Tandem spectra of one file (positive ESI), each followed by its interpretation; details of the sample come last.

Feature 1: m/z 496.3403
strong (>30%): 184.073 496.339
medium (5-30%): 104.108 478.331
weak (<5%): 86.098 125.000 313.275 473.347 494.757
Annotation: lysophosphatidylcholine; LPC 16:0; C24H50NO7P; [M+H]+. Branching and the place of the chain on the backbone are not determined. RT = 106 s.
Peaks: 104.108 C5H14NO+ | 125.000 C2H6O4P+ | 184.073 C5H15NO4P+ | 313.275 C19H37O3+ (loss of C5H14NO4P) | 478.331 C24H49NO6P+ (loss of H2O) | 496.339 C24H51NO7P+ (precursor)

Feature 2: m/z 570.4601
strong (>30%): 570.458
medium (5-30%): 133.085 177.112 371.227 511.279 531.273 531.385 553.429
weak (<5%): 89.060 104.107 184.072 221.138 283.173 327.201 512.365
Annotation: C29H64NO9+; most likely C29H60O9 as [M+NH4]+. No structure assigned. (p = 0.97). RT = 125 s.
Peaks: 89.060 C4H9O2+ | 133.085 C6H13O3+ | 177.112 C8H17O4+ | 221.138 C10H21O5+ | 371.227 C16H35O9+ (loss of C13H29N) | 553.429 C29H61O9+ (loss of NH3) | 570.458 C29H64NO9+ (precursor)
Ranked candidates for C29H60O9 [M+NH4]+: CCCCCCCCCCCC(C)OCCOCCOCCOCCOCCOCCOCCOCCO (0.20) | CC(C)CCCCCCCCCCOCCOCCOCCOCCOCCOCCOCCOCCO (0.05) | CCCCCCCCCCCCCOCCOCCOCCOCCOCCOCCOCCOCCO (0.05) | something else (0.70)

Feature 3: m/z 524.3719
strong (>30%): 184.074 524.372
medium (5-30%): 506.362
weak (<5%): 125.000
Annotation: Composition C26H55NO7P+; not identified further. Likely class: Glycerophospholipids. (p = 1.00). RT = 137 s.
Peaks: 125.000 C2H6O4P+ | 184.074 C5H15NO4P+ | 506.362 C26H53NO6P+ (loss of H2O) | 524.372 C26H55NO7P+ (precursor)

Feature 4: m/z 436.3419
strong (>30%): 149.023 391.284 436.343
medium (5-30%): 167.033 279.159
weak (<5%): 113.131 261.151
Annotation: C26H46NO4+; most likely C26H42O4 as [M+NH4]+. No structure assigned. Likely class: Benzene and substituted derivatives. (p = 0.94). RT = 203 s.
Peaks: 149.023 C8H5O3+ | 167.033 C8H7O4+ | 279.159 C16H23O4+ (loss of C10H23N) | 391.284 C24H39O4+ (loss of C2H7N) | 436.343 C26H46NO4+ (precursor)

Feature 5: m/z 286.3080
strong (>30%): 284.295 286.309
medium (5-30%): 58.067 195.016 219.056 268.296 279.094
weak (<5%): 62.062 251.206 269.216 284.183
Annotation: Unassigned. RT = 211 s

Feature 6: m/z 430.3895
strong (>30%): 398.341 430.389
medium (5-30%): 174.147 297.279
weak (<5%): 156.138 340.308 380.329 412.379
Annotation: Composition C25H52NO4+; not identified further. Likely class: Fatty Acyls. (p = 0.98). RT = 244 s.
Peaks: 156.138 C9H18NO+ | 297.279 C19H37O2+ (loss of C6H15NO2) | 430.389 C25H52NO4+ (precursor)

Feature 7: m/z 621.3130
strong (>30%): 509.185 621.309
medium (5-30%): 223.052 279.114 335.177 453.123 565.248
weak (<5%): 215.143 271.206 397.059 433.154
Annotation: C33H51O7P2+; most likely C33H50O7P2 as [M+H]+. No structure assigned. Likely class: Benzene and substituted derivatives. (p = 0.94). RT = 282 s.
Peaks: 215.143 C15H19O+ | 223.052 C11H12O3P+ | 271.206 C19H27O+ | 279.114 C15H20O3P+ | 397.059 C17H19O7P2+ | 433.154 C19H31O7P2+ (loss of C14H20) | 453.123 C21H27O7P2+ (loss of C12H24) | 509.185 C25H35O7P2+ (loss of C8H16) | 565.248 C29H43O7P2+ (loss of C4H8) | 621.309 C33H51O7P2+ (precursor)
Ranked candidates for C33H50O7P2 [M+H]+: CC(C)(C)c1ccc(OP2OCC3(CO2)COP(=O)(Oc2ccc(C(C)(C)C)cc2C(C)(C)C)OC3)c(C(C)(C)C)c1 (0.30) | CC(C)(C)c1ccc(OP2(=O)OCC3(CO2)COP(=O)(c2ccc(C(C)(C)C)cc2C(C)(C)C)OC3)c(C(C)(C)C)c1 (in silico) (0.04) | something else (0.66)

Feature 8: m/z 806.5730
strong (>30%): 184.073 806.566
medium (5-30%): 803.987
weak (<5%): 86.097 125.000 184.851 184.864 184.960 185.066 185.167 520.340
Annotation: [M+H]+ of PC 38:6, C46H80NO8P (rule-based lipid annotation). RT = 357 s.
Peaks: 125.000 C2H6O4P+ | 184.073 C5H15NO4P+ | 520.340 C26H51NO7P+ | 806.566 C46H81NO8P+ (precursor)

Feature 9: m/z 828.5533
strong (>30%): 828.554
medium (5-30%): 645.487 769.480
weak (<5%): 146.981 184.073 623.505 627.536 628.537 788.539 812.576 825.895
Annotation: C46H80NNaO8P+; most likely C46H80NO8P as [M+Na]+. No structure assigned. Likely class: Glycerophospholipids. (p = 0.91). RT = 362 s.
Peaks: 146.981 C2H5NaO4P+ | 769.480 C43H71NaO8P+ (loss of C3H9N) | 828.554 C46H80NNaO8P+ (precursor)

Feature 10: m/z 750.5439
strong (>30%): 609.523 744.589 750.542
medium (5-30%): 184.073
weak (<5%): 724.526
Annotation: Composition C43H77NO7P+; not identified further. Likely class: Glycerophospholipids. (p = 0.92). RT = 404 s.
Peaks: 184.073 C5H15NO4P+ | 609.523 C41H69O3+ (loss of C2H8NO4P) | 750.542 C43H77NO7P+ (precursor)

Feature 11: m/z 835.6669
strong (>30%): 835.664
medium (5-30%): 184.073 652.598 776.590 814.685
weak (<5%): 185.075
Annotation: Lipid SM 42:2;O2 (C47H93N2O6P, [M+Na]+); chains and positions are not fixed. (p = 0.93). RT = 471 s.
Peaks: 776.590 C44H84NNaO6P+ (loss of C3H9N) | 835.664 C47H93N2NaO6P+ (precursor)

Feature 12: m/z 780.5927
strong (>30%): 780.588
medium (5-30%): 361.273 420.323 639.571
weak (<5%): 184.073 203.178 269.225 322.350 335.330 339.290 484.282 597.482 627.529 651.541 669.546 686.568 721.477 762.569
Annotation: C45H83NO7P+; most likely C45H82NO7P as [M+H]+. No structure assigned. Likely class: Glycerophospholipids. (p = 0.98). RT = 476 s.
Peaks: 184.073 C5H15NO4P+ | 269.225 C20H29+ | 335.330 C23H43O+ | 339.290 C21H39O3+ | 361.273 C23H37O3+ | 484.282 C25H43NO6P+ | 597.482 C32H70O7P+ (loss of C13H13N) | 639.571 C43H75O3+ (loss of C2H8NO4P) | 780.588 C45H83NO7P+ (precursor)

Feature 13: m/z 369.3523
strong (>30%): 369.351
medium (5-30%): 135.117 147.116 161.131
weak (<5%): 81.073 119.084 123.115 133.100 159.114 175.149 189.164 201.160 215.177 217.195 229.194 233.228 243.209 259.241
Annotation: Composition C27H45+; not identified further. Likely class: Steroids and steroid derivatives. (p = 1.00). RT = 552 s.
Peaks: 119.084 C9H11+ | 135.117 C10H15+ | 147.116 C11H15+ | 161.131 C12H17+ | 175.149 C13H19+ (loss of C14H26) | 189.164 C14H21+ (loss of C13H24) | 217.195 C16H25+ (loss of C11H20) | 229.194 C17H25+ (loss of C10H20) | 233.228 C17H29+ (loss of C10H16) | 259.241 C19H31+ (loss of C8H14) | 369.351 C27H45+ (precursor)

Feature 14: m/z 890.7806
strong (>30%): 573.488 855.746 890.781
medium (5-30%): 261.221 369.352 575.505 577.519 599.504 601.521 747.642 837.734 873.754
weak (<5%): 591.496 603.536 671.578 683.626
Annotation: C55H104NO7+; most likely C55H100O7 as [M+NH4]+. No structure assigned. Likely class: Glycerolipids. (p = 0.97). RT = 558 s.
Peaks: 261.221 C18H29O+ | 369.352 C27H45+ | 573.488 C37H65O4+ | 575.505 C37H67O4+ | 577.519 C37H69O4+ | 601.521 C39H69O4+ | 603.536 C39H71O4+ | 837.734 C55H97O5+ (loss of 2 H2O + NH3) | 855.746 C55H99O6+ (loss of H2O + NH3) | 873.754 C55H101O7+ (loss of NH3) | 890.781 C55H104NO7+ (precursor)

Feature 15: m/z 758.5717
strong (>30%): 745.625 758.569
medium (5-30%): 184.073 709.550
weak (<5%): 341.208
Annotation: phosphatidylcholine; PC 34:2; C42H80NO8P; [M+H]+. Only the total of carbons and double bonds is known. RT = 566 s.
Peaks: 184.073 C5H15NO4P+ | 341.208 C15H34O6P+ | 758.569 C42H81NO8P+ (precursor)

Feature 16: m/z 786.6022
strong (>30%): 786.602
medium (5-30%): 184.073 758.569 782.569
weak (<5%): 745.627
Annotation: PC 36:2, C44H84NO8P, [M+H]+; phosphatidylcholine by its class-specific fragments. RT = 566 s.
Peaks: 184.073 C5H15NO4P+ | 758.569 C42H81NO8P+ (loss of C2H4) | 786.602 C44H85NO8P+ (precursor)

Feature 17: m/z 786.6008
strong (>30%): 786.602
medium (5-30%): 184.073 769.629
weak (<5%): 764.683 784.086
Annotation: Fragments are those of a phosphatidylcholine. Mass fits PC 36:2, C44H84NO8P, as [M+H]+. RT = 580 s.
Peaks: 184.073 C5H15NO4P+ | 786.602 C44H85NO8P+ (precursor)

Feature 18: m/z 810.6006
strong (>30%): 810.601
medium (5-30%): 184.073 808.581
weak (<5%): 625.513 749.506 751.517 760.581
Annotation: Lipid: PC 38:4 (C46H84NO8P, [M+H]+). RT = 584 s.
Peaks: 184.073 C5H15NO4P+ | 760.581 C42H83NO8P+ (loss of C4H2) | 810.601 C46H85NO8P+ (precursor)

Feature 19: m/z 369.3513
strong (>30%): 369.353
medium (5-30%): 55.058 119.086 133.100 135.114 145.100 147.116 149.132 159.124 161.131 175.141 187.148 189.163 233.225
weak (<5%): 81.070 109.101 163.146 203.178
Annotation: Composition C27H45+; not identified further. Likely class: Steroids and steroid derivatives. May be an in-source fragment. (p = 0.95). RT = 591 s.
Peaks: 81.070 C6H9+ | 109.101 C8H13+ | 119.086 C9H11+ | 133.100 C10H13+ | 147.116 C11H15+ | 149.132 C11H17+ | 187.148 C14H19+ (loss of C13H26) | 189.163 C14H21+ (loss of C13H24) | 203.178 C15H23+ (loss of C12H22) | 233.225 C17H29+ (loss of C10H16) | 369.353 C27H45+ (precursor)

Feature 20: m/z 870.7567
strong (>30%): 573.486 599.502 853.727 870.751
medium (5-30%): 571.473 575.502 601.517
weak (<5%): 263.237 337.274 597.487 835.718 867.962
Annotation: Level 3: TG 52:5 | C55H96O6 | [M+NH4]+. RT = 601 s.
Peaks: 263.237 C18H31O+ | 571.473 C37H63O4+ | 573.486 C37H65O4+ | 575.502 C37H67O4+ | 599.502 C39H67O4+ | 601.517 C39H69O4+ | 835.718 C55H95O5+ (loss of H2O + NH3) | 853.727 C55H97O6+ (loss of NH3) | 870.751 C55H100NO6+ (precursor)

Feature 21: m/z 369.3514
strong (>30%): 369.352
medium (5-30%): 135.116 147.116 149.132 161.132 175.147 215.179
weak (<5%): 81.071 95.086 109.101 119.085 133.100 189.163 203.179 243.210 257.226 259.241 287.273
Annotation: Composition C27H45+; not identified further. Likely class: Steroids and steroid derivatives. (p = 1.00). RT = 634 s.
Peaks: 81.071 C6H9+ | 95.086 C7H11+ | 109.101 C8H13+ | 119.085 C9H11+ | 133.100 C10H13+ | 135.116 C10H15+ | 147.116 C11H15+ | 149.132 C11H17+ | 161.132 C12H17+ | 175.147 C13H19+ (loss of C14H26) | 189.163 C14H21+ (loss of C13H24) | 203.179 C15H23+ (loss of C12H22) | 215.179 C16H23+ (loss of C11H22) | 243.210 C18H27+ (loss of C9H18) | 257.226 C19H29+ (loss of C8H16) | 259.241 C19H31+ (loss of C8H14) | 287.273 C21H35+ (loss of C6H10) | 369.352 C27H45+ (precursor)

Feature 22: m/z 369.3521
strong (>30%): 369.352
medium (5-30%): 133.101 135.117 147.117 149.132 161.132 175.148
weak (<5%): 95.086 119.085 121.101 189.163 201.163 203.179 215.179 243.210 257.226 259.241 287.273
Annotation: Composition C27H45+; not identified further. Likely class: Steroids and steroid derivatives. (p = 1.00). RT = 644 s.
Peaks: 95.086 C7H11+ | 119.085 C9H11+ | 121.101 C9H13+ | 133.101 C10H13+ | 135.117 C10H15+ | 147.117 C11H15+ | 149.132 C11H17+ | 161.132 C12H17+ | 175.148 C13H19+ (loss of C14H26) | 189.163 C14H21+ (loss of C13H24) | 201.163 C15H21+ (loss of C12H24) | 203.179 C15H23+ (loss of C12H22) | 215.179 C16H23+ (loss of C11H22) | 243.210 C18H27+ (loss of C9H18) | 257.226 C19H29+ (loss of C8H16) | 259.241 C19H31+ (loss of C8H14) | 287.273 C21H35+ (loss of C6H10) | 369.352 C27H45+ (precursor)

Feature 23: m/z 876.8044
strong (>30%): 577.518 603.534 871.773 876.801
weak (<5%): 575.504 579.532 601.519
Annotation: triacylglycerol; TG 52:2; C55H102O6; [M+NH4]+. RT = 658 s.
Peaks: 577.518 C37H69O4+ | 579.532 C37H71O4+ | 603.534 C39H71O4+ | 876.801 C55H106NO6+ (precursor)

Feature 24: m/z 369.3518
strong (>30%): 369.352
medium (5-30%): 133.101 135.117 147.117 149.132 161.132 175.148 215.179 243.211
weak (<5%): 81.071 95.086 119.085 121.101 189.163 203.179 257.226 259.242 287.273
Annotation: Composition C27H45+; not identified further. Likely class: Steroids and steroid derivatives. (p = 1.00). RT = 660 s.
Peaks: 95.086 C7H11+ | 119.085 C9H11+ | 121.101 C9H13+ | 133.101 C10H13+ | 135.117 C10H15+ | 147.117 C11H15+ | 149.132 C11H17+ | 161.132 C12H17+ | 175.148 C13H19+ (loss of C14H26) | 189.163 C14H21+ (loss of C13H24) | 203.179 C15H23+ (loss of C12H22) | 215.179 C16H23+ (loss of C11H22) | 243.211 C18H27+ (loss of C9H18) | 257.226 C19H29+ (loss of C8H16) | 259.242 C19H31+ (loss of C8H14) | 287.273 C21H35+ (loss of C6H10) | 369.352 C27H45+ (precursor)

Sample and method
Sample origin: Mus musculus
Preparation in this study: Plasma from 10-month-old offspring analysed by untargeted QTOF LC-MS; pooled plasma, experiment pool and lipid standard runs included.
This injection: time: 10 months; treatment: maternal Western diet plus BPA; material: plasma
Dataset: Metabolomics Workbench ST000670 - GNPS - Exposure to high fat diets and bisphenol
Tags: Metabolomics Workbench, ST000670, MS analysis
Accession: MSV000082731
